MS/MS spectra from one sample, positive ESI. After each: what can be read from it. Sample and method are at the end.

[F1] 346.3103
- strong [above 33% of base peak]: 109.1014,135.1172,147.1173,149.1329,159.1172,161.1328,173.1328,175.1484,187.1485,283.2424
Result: Ion formula C23H40NO+; adduct and structure open.
Annotated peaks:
m/z 109.1014 C8H13+
m/z 135.1172 C10H15+
m/z 147.1173 C11H15+
m/z 149.1329 C11H17+
m/z 159.1172 C12H15+
m/z 161.1328 C12H17+
m/z 173.1328 C13H17+
m/z 175.1484 C13H19+
m/z 187.1485 C14H19+
m/z 283.2424 C21H31+ loss of C2H9NO

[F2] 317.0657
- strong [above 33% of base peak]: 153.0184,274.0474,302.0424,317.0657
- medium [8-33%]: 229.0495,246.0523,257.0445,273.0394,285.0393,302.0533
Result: Ion formula C16H13O7+; adduct and structure open.
Annotated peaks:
m/z 153.0184 C7H5O4+
m/z 229.0495 C13H9O4+ loss of C3H4O3
m/z 246.0523 C13H10O5+•
m/z 257.0445 C14H9O5+ loss of C2H4O2
m/z 273.0394 C14H9O6+ loss of C2H4O
m/z 274.0474 C14H10O6+•
m/z 285.0393 C15H9O6+ loss of CH4O
m/z 302.0424 C15H10O7+•
m/z 317.0657 precursor

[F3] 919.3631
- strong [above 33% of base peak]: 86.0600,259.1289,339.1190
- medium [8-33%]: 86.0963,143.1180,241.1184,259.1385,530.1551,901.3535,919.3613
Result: C39H54N10O14S, [M+H]+: Alpha-amanitin or an isomer (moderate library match). CCC(C)C1NC(=O)CNC(=O)C2Cc3c([nH]c4cc(O)ccc34)S(=O)CC(NC(=O)CNC1=O)C(=O)NC(CC(N)=O)C(=O)N1CC(O)CC1C(=O)NC(C(C)C(O)CO)C(=O)N2.
Annotated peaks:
m/z 86.0600 C4H8NO+
m/z 86.0963 C5H12N+
m/z 143.1180 C7H15N2O+
m/z 901.3535 C39H53N10O13S+ loss of H2O
m/z 919.3613 precursor

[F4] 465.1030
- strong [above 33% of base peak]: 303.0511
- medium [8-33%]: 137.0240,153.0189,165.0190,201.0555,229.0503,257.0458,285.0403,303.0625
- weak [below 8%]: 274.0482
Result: Level 2: Hyperoside | C21H20O12 | [M+H]+ | O=c1c(OC2OC(CO)C(O)C(O)C2O)c(-c2ccc(O)c(O)c2)oc2cc(O)cc(O)c12 Could also be Quercimeritrin (O=c1c(O)c(-c2ccc(O)c(O)c2)oc2cc(OC3OC(CO)C(O)C(O)C3O)cc(O)c12).
Annotated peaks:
m/z 137.0240 C7H5O3+
m/z 153.0189 C7H5O4+
m/z 165.0190 C8H5O4+
m/z 201.0555 C12H9O3+
m/z 229.0503 C13H9O4+
m/z 285.0403 C15H9O6+

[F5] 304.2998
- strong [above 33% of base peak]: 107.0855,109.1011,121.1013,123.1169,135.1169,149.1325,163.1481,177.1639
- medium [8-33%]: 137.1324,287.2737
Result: Ion formula C21H38N+; adduct and structure open.
Annotated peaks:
m/z 107.0855 C8H11+
m/z 109.1011 C8H13+
m/z 121.1013 C9H13+
m/z 123.1169 C9H15+
m/z 135.1169 C10H15+
m/z 137.1324 C10H17+
m/z 149.1325 C11H17+
m/z 163.1481 C12H19+
m/z 177.1639 C13H21+
m/z 287.2737 C21H35+ loss of NH3

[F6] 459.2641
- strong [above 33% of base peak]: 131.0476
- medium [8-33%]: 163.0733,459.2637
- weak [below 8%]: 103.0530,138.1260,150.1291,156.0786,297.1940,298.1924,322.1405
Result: No annotation.

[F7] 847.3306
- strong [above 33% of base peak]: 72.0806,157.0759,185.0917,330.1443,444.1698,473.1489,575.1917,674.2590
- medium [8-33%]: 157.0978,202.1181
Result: Tentative: Phallacidin (C37H50N8O13S, [M+H]+), CC1NC(=O)C2CC(O)CN2C(=O)C2CSc3[nH]c4ccccc4c3CC(NC1=O)C(=O)NC(CC(C)(O)CO)C(=O)NC(C(C)C)C(=O)NC(C(O)C(=O)O)C(=O)N2, or a close isomer.
Annotated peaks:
m/z 72.0806 C4H10N+
m/z 157.0759 C10H9N2+
m/z 157.0978 C7H13N2O2+
m/z 185.0917 C8H13N2O3+
m/z 202.1181 C8H16N3O3+

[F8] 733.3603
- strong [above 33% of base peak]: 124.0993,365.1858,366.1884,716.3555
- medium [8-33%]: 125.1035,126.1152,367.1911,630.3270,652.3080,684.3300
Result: C43H49N4O7+; most likely C43H48N4O7 as [M+H]+. No structure assigned.
Annotated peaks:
m/z 365.1858 C22H25N2O3+
m/z 684.3300 C42H44N4O5+•
m/z 716.3555 C43H48N4O6+•

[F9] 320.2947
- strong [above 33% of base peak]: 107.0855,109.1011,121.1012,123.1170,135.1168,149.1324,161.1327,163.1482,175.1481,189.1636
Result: Ion formula C21H38NO+; adduct and structure open.
Annotated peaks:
m/z 107.0855 C8H11+
m/z 109.1011 C8H13+
m/z 121.1012 C9H13+
m/z 123.1170 C9H15+
m/z 135.1168 C10H15+
m/z 149.1324 C11H17+
m/z 161.1327 C12H17+
m/z 163.1482 C12H19+
m/z 175.1481 C13H19+
m/z 189.1636 C14H21+

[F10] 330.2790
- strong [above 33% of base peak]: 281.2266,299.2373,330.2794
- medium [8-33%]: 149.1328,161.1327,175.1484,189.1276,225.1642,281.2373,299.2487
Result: Ion formula C22H36NO+; adduct and structure open.
Annotated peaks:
m/z 149.1328 C11H17+
m/z 161.1327 C12H17+
m/z 175.1484 C13H19+
m/z 189.1276 C13H17O+
m/z 281.2266 C21H29+ loss of CH7NO
m/z 299.2373 C21H31O+ loss of CH5N
m/z 330.2794 precursor

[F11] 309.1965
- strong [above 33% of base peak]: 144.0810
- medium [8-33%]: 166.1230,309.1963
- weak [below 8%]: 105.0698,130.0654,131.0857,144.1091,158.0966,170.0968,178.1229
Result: Ion formula C20H25N2O+; adduct and structure open.
Annotated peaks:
m/z 105.0698 C8H9+
m/z 130.0654 C9H8N+
m/z 131.0857 C10H11+
m/z 144.0810 C10H10N+
m/z 158.0966 C11H12N+
m/z 166.1230 C10H16NO+
m/z 170.0968 C12H12N+
m/z 178.1229 C11H16NO+
m/z 309.1963 precursor
